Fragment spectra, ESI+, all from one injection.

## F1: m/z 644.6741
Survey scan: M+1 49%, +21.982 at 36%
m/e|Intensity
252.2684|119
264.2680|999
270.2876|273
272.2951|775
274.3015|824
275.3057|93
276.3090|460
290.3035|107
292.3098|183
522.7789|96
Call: Not annotated. RT = 15.2 min

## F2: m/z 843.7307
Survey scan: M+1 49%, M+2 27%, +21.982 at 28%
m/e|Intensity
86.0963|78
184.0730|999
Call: [M+H]+ of SM 44:1;O2, C49H99N2O6P (rule-based lipid annotation). RT = 15.2 min.
Peak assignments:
- m/z 184.0730 C5H15NO4P+
- m/z 86.0963 C5H12N+

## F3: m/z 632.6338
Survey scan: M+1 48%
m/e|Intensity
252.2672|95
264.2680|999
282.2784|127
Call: [M+H-H2O]+ of Cer 18:1;O2/24:0, C42H83NO3 (rule-based lipid annotation). RT = 15.3 min.
Peak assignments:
- m/z 282.2784 C18H36NO+
- m/z 264.2680 C18H34N+
- m/z 252.2672 C17H34N+

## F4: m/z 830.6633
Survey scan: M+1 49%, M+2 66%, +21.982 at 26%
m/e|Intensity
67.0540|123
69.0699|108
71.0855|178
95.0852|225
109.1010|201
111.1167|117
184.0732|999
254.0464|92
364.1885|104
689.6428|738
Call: The ion is C47H93NO8P+. Likely class: Glycerophospholipids. RT = 15.4 min.
Peak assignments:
- m/z 689.6428 C45H85O4+ (loss of C2H8NO4P)
- m/z 364.1885 C16H31NO6P+
- m/z 184.0732 C5H15NO4P+
- m/z 111.1167 C8H15+
- m/z 109.1010 C8H13+
- m/z 95.0852 C7H11+
- m/z 71.0855 C5H11+
- m/z 69.0699 C5H9+
- m/z 67.0540 C5H7+

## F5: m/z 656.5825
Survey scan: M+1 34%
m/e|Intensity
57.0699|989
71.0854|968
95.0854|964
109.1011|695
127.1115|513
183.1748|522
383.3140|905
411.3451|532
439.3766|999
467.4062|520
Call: triacylglycerol; TG 36:0; C39H74O6; [M+NH4]+. RT = 15.4 min.
Peak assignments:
- m/z 439.3766 C27H51O4+
- m/z 411.3451 C25H47O4+
- m/z 383.3140 C23H43O4+
- m/z 183.1748 C12H23O+
- m/z 127.1115 C8H15O+
- m/z 109.1011 C8H13+
- m/z 95.0854 C7H11+
- m/z 71.0854 C5H11+
- m/z 57.0699 C4H9+

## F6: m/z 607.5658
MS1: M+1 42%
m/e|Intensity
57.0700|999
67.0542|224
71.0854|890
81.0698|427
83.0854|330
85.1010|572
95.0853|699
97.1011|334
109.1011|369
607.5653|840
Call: The ion is C39H75O4+. Likely class: Glycerolipids. RT = 15.5 min.
Peak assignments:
- m/z 607.5653 C39H75O4+ (precursor)
- m/z 109.1011 C8H13+
- m/z 97.1011 C7H13+
- m/z 95.0853 C7H11+
- m/z 85.1010 C6H13+
- m/z 83.0854 C6H11+
- m/z 81.0698 C6H9+
- m/z 71.0854 C5H11+
- m/z 67.0542 C5H7+
- m/z 57.0700 C4H9+

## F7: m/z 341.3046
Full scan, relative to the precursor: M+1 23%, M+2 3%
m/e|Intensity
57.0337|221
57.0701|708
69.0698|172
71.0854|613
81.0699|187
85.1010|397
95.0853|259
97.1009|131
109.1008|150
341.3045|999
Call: The ion is C21H41O3+. Likely class: Glycerolipids. Possibly formed in the source. RT = 15.5 min.
Peak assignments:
- m/z 341.3045 C21H41O3+ (precursor)
- m/z 109.1008 C8H13+
- m/z 97.1009 C7H13+
- m/z 95.0853 C7H11+
- m/z 85.1010 C6H13+
- m/z 81.0699 C6H9+
- m/z 71.0854 C5H11+
- m/z 69.0698 C5H9+
- m/z 57.0701 C4H9+
- m/z 57.0337 C3H5O+

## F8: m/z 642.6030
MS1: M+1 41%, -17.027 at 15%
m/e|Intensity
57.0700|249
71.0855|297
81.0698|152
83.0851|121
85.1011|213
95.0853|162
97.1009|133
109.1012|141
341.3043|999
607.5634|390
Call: [M+NH4]+ of DG 18:0_18:0, C39H76O5 (rule-based lipid annotation). RT = 15.5 min.
Peak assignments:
- m/z 607.5634 C39H75O4+ (loss of H2O + NH3)
- m/z 341.3043 C21H41O3+
- m/z 109.1012 C8H13+
- m/z 97.1009 C7H13+
- m/z 95.0853 C7H11+
- m/z 85.1011 C6H13+
- m/z 83.0851 C6H11+
- m/z 81.0698 C6H9+
- m/z 71.0855 C5H11+
- m/z 57.0700 C4H9+

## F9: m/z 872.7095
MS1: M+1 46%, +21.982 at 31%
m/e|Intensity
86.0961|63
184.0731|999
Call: Lipid: PC 42:1 (C50H98NO8P, [M+H]+). Only the total of carbons and double bonds is known. RT = 15.6 min.
Peak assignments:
- m/z 184.0731 C5H15NO4P+
- m/z 86.0961 C5H12N+

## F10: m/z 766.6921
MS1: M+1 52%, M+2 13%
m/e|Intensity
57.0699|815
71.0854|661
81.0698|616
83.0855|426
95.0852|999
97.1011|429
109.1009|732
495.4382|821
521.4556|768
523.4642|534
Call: [M+NH4]+ of TG 44:1, C47H88O6 (rule-based lipid annotation). RT = 15.7 min.
Peak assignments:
- m/z 521.4556 C33H61O4+
- m/z 495.4382 C31H59O4+
- m/z 109.1009 C8H13+
- m/z 97.1011 C7H13+
- m/z 95.0852 C7H11+
- m/z 83.0855 C6H11+
- m/z 81.0698 C6H9+
- m/z 71.0854 C5H11+
- m/z 57.0699 C4H9+

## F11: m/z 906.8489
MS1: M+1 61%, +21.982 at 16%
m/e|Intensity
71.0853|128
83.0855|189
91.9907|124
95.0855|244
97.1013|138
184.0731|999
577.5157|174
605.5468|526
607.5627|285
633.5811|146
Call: triacylglycerol; TG 54:1; C57H108O6; [M+NH4]+. RT = 15.7 min.
Peak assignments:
- m/z 633.5811 C41H77O4+
- m/z 607.5627 C39H75O4+
- m/z 605.5468 C39H73O4+
- m/z 577.5157 C37H69O4+
- m/z 97.1013 C7H13+
- m/z 95.0855 C7H11+
- m/z 83.0855 C6H11+
- m/z 71.0853 C5H11+

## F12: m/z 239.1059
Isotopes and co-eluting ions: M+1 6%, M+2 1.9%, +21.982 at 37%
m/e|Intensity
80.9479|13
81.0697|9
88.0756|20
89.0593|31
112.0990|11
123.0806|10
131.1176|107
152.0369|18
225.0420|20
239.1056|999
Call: 4-(2-Hydroxyethyl)-1-piperazineethanesulfonic acid, O=S(=O)(O)CCN1CCN(CCO)CC1; C8H18N2O4S, [M+H]+. No standard was run. Likely class: Diazinanes. RT = 15.8 min.
Peak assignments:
- m/z 239.1056 C8H19N2O4S+ (precursor)
- m/z 152.0369 C4H10NO3S+ (loss of C4H9NO)
- m/z 131.1176 C6H15N2O+ (piece *N1CCN(CCO)CC1)
- m/z 123.0806 C8H11O+ (loss of H8N2O3S)
- m/z 89.0593 C4H9O2+ (loss of C4H10N2O2S)
- m/z 88.0756 C4H10NO+ (loss of C4H9NO3S)
- m/z 81.0697 C6H9+ (loss of C2H10N2O4S)
Candidates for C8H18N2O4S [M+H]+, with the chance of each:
- 4-(2-Hydroxyethyl)-1-piperazineethanesulfonic acid, O=S(=O)(O)CCN1CCN(CCO)CC1: 0.97
- something else: 0.03

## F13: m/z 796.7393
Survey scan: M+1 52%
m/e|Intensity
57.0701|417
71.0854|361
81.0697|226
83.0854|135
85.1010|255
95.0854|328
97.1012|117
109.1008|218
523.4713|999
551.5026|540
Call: [M+NH4]+ of TG 46:0, C49H94O6 (rule-based lipid annotation). Only the total of carbons and double bonds is known. RT = 15.8 min.
Peak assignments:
- m/z 551.5026 C35H67O4+
- m/z 523.4713 C33H63O4+
- m/z 109.1008 C8H13+
- m/z 97.1012 C7H13+
- m/z 95.0854 C7H11+
- m/z 85.1010 C6H13+
- m/z 83.0854 C6H11+
- m/z 81.0697 C6H9+
- m/z 71.0854 C5H11+
- m/z 57.0701 C4H9+

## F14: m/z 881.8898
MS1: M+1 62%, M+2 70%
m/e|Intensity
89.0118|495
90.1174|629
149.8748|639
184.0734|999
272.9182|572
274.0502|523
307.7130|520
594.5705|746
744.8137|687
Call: Unknown. RT = 16.1 min

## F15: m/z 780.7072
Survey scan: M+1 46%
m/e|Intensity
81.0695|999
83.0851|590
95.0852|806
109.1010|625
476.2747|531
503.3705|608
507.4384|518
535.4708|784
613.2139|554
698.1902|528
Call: Ion formula probably C48H94NO6+. RT = 16.4 min.
Peak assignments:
- m/z 535.4708 C34H63O4+
- m/z 507.4384 C32H59O4+
- m/z 109.1010 C8H13+
- m/z 95.0852 C7H11+
- m/z 83.0851 C6H11+
- m/z 81.0695 C6H9+

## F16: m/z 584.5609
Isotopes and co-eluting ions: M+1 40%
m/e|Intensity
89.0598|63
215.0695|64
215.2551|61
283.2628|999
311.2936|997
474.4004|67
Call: The ion is C36H74NO4+. RT = 16.5 min.
Peak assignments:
- m/z 311.2936 C20H39O2+
- m/z 283.2628 C18H35O2+

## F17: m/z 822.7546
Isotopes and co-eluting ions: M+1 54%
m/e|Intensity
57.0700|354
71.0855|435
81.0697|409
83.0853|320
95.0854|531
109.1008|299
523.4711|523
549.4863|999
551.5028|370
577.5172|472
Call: [M+NH4]+ of TG 48:1, C51H96O6 (rule-based lipid annotation). RT = 16.6 min.
Peak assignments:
- m/z 577.5172 C37H69O4+
- m/z 551.5028 C35H67O4+
- m/z 549.4863 C35H65O4+
- m/z 523.4711 C33H63O4+
- m/z 109.1008 C8H13+
- m/z 95.0854 C7H11+
- m/z 83.0853 C6H11+
- m/z 81.0697 C6H9+
- m/z 71.0855 C5H11+
- m/z 57.0700 C4H9+

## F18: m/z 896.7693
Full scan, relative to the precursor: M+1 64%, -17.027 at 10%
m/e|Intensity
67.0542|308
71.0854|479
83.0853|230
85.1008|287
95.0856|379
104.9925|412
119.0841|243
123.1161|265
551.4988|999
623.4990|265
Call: Level 3: TG 54:6 | C57H98O6 | [M+NH4]+. RT = 16.8 min.
Peak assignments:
- m/z 123.1161 C9H15+
- m/z 95.0856 C7H11+
- m/z 85.1008 C6H13+
- m/z 83.0853 C6H11+
- m/z 71.0854 C5H11+
- m/z 67.0542 C5H7+

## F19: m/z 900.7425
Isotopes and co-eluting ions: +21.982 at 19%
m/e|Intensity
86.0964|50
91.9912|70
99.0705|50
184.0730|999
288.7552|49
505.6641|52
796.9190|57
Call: phosphatidylcholine; PC 44:1; C52H102NO8P; [M+H]+. RT = 16.9 min.
Peak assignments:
- m/z 184.0730 C5H15NO4P+
- m/z 86.0964 C5H12N+

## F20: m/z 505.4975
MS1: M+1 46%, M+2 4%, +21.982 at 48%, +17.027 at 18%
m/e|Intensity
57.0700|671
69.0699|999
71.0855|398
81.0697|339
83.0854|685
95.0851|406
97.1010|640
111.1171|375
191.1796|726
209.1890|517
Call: Ion formula probably C34H65O2+. RT = 17.0 min.
Peak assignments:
- m/z 209.1890 C14H25O+
- m/z 191.1796 C14H23+
- m/z 111.1171 C8H15+
- m/z 97.1010 C7H13+
- m/z 95.0851 C7H11+
- m/z 83.0854 C6H11+
- m/z 81.0697 C6H9+
- m/z 71.0855 C5H11+
- m/z 69.0699 C5H9+
- m/z 57.0700 C4H9+

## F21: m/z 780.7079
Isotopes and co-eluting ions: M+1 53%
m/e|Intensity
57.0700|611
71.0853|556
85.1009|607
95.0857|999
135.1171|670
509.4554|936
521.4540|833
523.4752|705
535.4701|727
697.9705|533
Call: triacylglycerol; TG 45:1; C48H90O6; [M+NH4]+. Only the total of carbons and double bonds is known. RT = 17.0 min.
Peak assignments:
- m/z 535.4701 C34H63O4+
- m/z 521.4540 C33H61O4+
- m/z 509.4554 C32H61O4+
- m/z 135.1171 C10H15+
- m/z 95.0857 C7H11+
- m/z 85.1009 C6H13+
- m/z 71.0853 C5H11+
- m/z 57.0700 C4H9+

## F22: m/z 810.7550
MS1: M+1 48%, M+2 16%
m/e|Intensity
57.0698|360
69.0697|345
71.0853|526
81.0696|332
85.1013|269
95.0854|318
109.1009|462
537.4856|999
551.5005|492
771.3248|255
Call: triacylglycerol; TG 47:0; C50H96O6; [M+NH4]+. RT = 17.1 min.
Peak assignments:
- m/z 551.5005 C35H67O4+
- m/z 537.4856 C34H65O4+
- m/z 109.1009 C8H13+
- m/z 95.0854 C7H11+
- m/z 85.1013 C6H13+
- m/z 81.0696 C6H9+
- m/z 71.0853 C5H11+
- m/z 69.0697 C5H9+
- m/z 57.0698 C4H9+

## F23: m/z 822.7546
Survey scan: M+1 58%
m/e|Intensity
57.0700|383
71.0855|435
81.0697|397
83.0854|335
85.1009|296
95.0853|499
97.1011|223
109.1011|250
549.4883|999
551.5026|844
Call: Lipid: TG 48:1 (C51H96O6, [M+NH4]+). RT = 17.2 min.
Peak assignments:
- m/z 551.5026 C35H67O4+
- m/z 549.4883 C35H65O4+
- m/z 109.1011 C8H13+
- m/z 97.1011 C7H13+
- m/z 95.0853 C7H11+
- m/z 85.1009 C6H13+
- m/z 83.0854 C6H11+
- m/z 81.0697 C6H9+
- m/z 71.0855 C5H11+
- m/z 57.0700 C4H9+

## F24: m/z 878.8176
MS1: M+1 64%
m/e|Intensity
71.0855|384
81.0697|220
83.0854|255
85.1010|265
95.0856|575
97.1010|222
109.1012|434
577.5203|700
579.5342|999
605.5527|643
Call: triacylglycerol; TG 52:1; C55H104O6; [M+NH4]+. RT = 17.3 min.
Peak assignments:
- m/z 579.5342 C37H71O4+
- m/z 109.1012 C8H13+
- m/z 97.1010 C7H13+
- m/z 95.0856 C7H11+
- m/z 85.1010 C6H13+
- m/z 83.0854 C6H11+
- m/z 81.0697 C6H9+
- m/z 71.0855 C5H11+

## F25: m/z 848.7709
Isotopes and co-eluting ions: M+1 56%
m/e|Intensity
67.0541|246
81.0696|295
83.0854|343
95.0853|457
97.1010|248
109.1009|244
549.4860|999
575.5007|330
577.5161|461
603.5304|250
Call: Lipid: TG 50:2 (C53H98O6, [M+NH4]+). RT = 17.4 min.
Peak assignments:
- m/z 577.5161 C37H69O4+
- m/z 575.5007 C37H67O4+
- m/z 549.4860 C35H65O4+
- m/z 109.1009 C8H13+
- m/z 97.1010 C7H13+
- m/z 95.0853 C7H11+
- m/z 83.0854 C6H11+
- m/z 81.0696 C6H9+
- m/z 67.0541 C5H7+

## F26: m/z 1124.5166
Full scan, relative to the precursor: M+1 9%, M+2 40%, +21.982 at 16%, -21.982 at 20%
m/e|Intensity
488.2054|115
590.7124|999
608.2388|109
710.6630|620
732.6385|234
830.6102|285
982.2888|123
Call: Unknown. RT = 17.7 min

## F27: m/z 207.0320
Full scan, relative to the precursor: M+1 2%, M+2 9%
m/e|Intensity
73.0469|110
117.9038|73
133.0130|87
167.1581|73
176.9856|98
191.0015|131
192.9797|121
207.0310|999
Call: No confident match or formula. RT = 20.0 min

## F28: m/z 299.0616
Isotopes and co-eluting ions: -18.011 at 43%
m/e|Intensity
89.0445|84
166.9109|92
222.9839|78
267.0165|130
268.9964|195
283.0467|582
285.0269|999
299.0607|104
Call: Unassigned. RT = 20.5 min

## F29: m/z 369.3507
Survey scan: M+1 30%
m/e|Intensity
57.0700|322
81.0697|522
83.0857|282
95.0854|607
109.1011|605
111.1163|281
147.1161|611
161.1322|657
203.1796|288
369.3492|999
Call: The ion is C27H45+. Likely class: Steroids and steroid derivatives. RT = 23.8 min.
Peak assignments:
- m/z 369.3492 C27H45+ (precursor)
- m/z 203.1796 C15H23+ (loss of C12H22)
- m/z 161.1322 C12H17+
- m/z 147.1161 C11H15+
- m/z 111.1163 C8H15+
- m/z 109.1011 C8H13+
- m/z 95.0854 C7H11+
- m/z 83.0857 C6H11+
- m/z 81.0697 C6H9+
- m/z 57.0700 C4H9+
Candidates, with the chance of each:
- Cholesterol, CC(C)CCCC(C)C1CCC2C3CC=C4CC(O)CCC4(C)C3CCC12C as [M+H-H2O]+: 0.27
- 5-beta-cholestan-3-beta,6-beta-diol, CC(C)CCCC(C)C1CCC2C3CC(O)C4CC(O)CCC4(C)C3CCC12C as [M+H-2H2O]+: 0.09
- 5beta-cholestane-3alpha,7alpha-diol, CC(C)CCCC(C)C1CCC2C3C(O)CC4CC(O)CCC4(C)C3CCC12C as [M+H-2H2O]+: 0.07
- 5alpha-Hydroxycholesterol, CC(C)CCCC(C)C1CCC2C3CCC4(O)CC(O)CCC4(C)C3CCC12C as [M+H-2H2O]+: 0.03
- something else: 0.54

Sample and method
Organism or sample type: Homo sapiens
Instrument: Thermo Q Exactive Orbitrap
Preparation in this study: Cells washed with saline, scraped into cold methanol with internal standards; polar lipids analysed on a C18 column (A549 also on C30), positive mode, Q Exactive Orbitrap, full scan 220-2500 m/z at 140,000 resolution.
Sample: time: 24 hours; genotype: wild type; strain: A549; material: lung cancer cells; method: reversed phase C18, positive mode
Project: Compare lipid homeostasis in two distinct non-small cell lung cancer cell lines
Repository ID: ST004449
